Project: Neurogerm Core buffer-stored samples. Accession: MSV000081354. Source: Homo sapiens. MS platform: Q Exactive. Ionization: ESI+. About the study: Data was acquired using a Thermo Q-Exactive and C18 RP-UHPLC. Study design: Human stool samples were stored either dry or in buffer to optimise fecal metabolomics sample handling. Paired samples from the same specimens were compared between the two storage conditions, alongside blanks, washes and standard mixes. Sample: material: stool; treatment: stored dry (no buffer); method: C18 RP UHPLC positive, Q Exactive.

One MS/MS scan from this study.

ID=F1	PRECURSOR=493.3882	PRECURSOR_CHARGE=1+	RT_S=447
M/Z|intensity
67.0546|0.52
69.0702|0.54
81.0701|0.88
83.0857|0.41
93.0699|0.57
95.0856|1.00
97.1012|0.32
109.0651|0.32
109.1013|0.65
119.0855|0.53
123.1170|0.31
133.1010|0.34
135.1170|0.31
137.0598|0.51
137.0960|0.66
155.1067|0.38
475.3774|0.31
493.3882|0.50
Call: Precursor ion composition C30H53O5+; no structure assigned.
Peak assignments: 493.3882: C30H53O5+ precursor | 475.3774: C30H51O4+ | 155.1067: C9H15O2+ | 137.0960: C9H13O+ | 137.0598: C8H9O2+ | 135.1170: C10H15+ | 133.1010: C10H13+ | 123.1170: C9H15+ | 119.0855: C9H11+ | 109.1013: C8H13+ | 109.0651: C7H9O+ | 97.1012: C7H13+ | 95.0856: C7H11+ | 93.0699: C7H9+ | 83.0857: C6H11+ | 81.0701: C6H9+ | 69.0702: C5H9+ | 67.0546: C5H7+
